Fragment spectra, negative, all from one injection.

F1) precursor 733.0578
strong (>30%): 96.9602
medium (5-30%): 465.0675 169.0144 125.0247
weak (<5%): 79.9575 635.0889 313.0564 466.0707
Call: No confident match or formula. CE 27.5.

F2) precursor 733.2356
strong (>30%): 733.2355 [C35H41O17- (precursor)] 125.0246 [C6H5O3-] 169.0144 [C7H5O5-]
medium (5-30%): 123.0090 225.0407 [C10H9O6-] 285.0619 [C12H13O8-] 168.0065 [C7H4O5-•] 183.0301 [C8H7O5-] 211.0252 [C9H7O6-] 107.0141
Call: C35H41O17-; most likely C35H42O17 as [M-H]-. No structure assigned. CE 27.5.

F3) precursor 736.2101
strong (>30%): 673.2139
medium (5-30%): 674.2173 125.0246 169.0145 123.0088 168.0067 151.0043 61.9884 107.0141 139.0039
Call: No annotation. CE 27.5.

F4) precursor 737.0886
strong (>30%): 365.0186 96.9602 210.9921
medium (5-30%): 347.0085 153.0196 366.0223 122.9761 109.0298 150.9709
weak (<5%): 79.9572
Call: No confident match or formula. CE 27.5.

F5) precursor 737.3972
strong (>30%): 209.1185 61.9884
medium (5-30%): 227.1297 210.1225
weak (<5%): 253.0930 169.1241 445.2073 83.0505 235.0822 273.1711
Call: No annotation. CE 27.5.

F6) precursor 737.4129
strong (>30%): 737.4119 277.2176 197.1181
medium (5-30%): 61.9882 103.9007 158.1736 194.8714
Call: No annotation. CE 27.5.

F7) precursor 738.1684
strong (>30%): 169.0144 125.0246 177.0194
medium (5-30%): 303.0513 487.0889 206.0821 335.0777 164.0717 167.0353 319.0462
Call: No confident match or formula. CE 27.5.

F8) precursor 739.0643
strong (>30%): 613.0471 [C27H17O17-] 631.0588 [C27H19O18-] 247.0248 [C12H7O6-]
medium (5-30%): 123.0091 191.0350 [C10H7O4-] 301.0004 614.0501 229.0145 125.0247 [C6H5O3-] 273.0045
Call: Level 4: C29H24O23 | [M-H]-. CE 27.5.

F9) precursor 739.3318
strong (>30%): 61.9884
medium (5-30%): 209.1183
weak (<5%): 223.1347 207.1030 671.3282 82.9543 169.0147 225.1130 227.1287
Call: No confident match or formula. CE 27.5.

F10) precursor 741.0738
strong (>30%): 273.0048 545.0720 [C28H17O12-] 697.0846 [C35H21O16- (CO2 lost)] 324.9997 125.0248 [C6H5O3-] 169.0144 [C7H5O5-] 61.9884 245.0086 571.0502 741.0792 [C36H21O18- (precursor)]
Call: Ion formula C36H21O18-; adduct and structure open. CE 27.5.

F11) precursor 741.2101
strong (>30%): 133.0144 [C4H5O5-] 115.0039 [C4H3O4-]
medium (5-30%): 71.0139 [C3H3O2-] 285.0255 [C11H9O9-] 169.0145 [C7H5O5-]
weak (<5%): 455.1770 134.0182 89.0245 125.0248 72.9931
Call: Formula C29H42O22 ([M-H]-), rings plus double bonds: 9. No structure assigned. CE 27.5.

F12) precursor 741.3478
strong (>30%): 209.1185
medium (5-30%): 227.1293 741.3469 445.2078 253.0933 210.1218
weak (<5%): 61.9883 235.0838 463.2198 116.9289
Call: No annotation. CE 27.5.

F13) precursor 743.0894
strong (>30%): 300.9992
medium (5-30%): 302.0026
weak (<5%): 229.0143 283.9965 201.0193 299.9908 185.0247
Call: Unassigned. CE 27.5.

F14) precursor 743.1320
strong (>30%): 209.0305 [C6H9O8-] 85.0296 [C4H5O2-]
medium (5-30%): 191.0200 [C6H7O7-] 371.0622 [C15H15O11-] 57.0346 [C3H5O-] 147.0301 [C5H7O5-] 71.0139 [C3H3O2-]
weak (<5%): 210.0339 59.0138 [C2H3O2-] 129.0196
Call: Level 4: C30H32O22 | [M-H]-. CE 27.5.

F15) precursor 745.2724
strong (>30%): 89.0245 [C3H5O3-] 59.0138 [C2H3O2-] 71.0139 [C3H3O2-] 119.0352 [C4H7O4-] 101.0245 [C4H5O3-] 150.0325 [C8H6O3-•] 165.0558 [C9H9O3-] 369.1347 [C21H21O6-]
medium (5-30%): 113.0246 [C5H5O3-] 195.0664 [C10H11O4-]
Call: C37H45O16-; most likely C37H46O16 as [M-H]-. No structure assigned. CE 27.5.

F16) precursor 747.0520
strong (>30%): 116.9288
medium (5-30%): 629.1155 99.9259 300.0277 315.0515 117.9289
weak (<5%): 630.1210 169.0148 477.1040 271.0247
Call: No confident match or formula. CE 27.5.

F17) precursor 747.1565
strong (>30%): 169.0145 [C7H5O5-] 125.0246 [C6H5O3-]
medium (5-30%): 457.0783 [C22H17O11-]
weak (<5%): 170.0182 137.0246 161.0249 177.0196 57.0346 289.0718 96.9606
Call: C37H31O17-; most likely C37H32O17 as [M-H]-. No structure assigned. CE 27.5.

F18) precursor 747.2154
strong (>30%): 145.0297 [C9H5O2-] 117.0348 [C8H5O-]
medium (5-30%): 175.0401 [C10H7O3-] 160.0167 747.2053 134.0379 146.0331 300.0290 193.0506 [C10H9O4-] 119.0505 [C8H7O-]
Call: C35H39O18-; most likely C35H40O18 as [M-H]-. No structure assigned. CE 27.5.

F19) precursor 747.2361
strong (>30%): 423.0936 [C19H19O11-] 96.9602 169.0144 [C7H5O5-]
medium (5-30%): 125.0246 [C6H5O3-] 424.0968 323.1349 [C13H23O9-] 313.0564 [C13H13O9-] 123.0090 109.0296 [C6H5O2-] 151.0039
Call: Ion formula C32H43O20-; adduct and structure open. CE 27.5.

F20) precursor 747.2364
strong (>30%): 423.0937 [C19H19O11-] 169.0145 [C7H5O5-]
medium (5-30%): 125.0246 [C6H5O3-] 424.0973 323.1350 [C13H23O9-] 109.0297 [C6H5O2-] 151.0039 123.0091 313.0569 [C13H13O9-] 71.0139 [C3H3O2-]
Call: Ion formula C32H43O20-; adduct and structure open. CE 27.5.

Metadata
Species named by the depositors: Persicaria chinensis
Instrument: Q Exactive
Data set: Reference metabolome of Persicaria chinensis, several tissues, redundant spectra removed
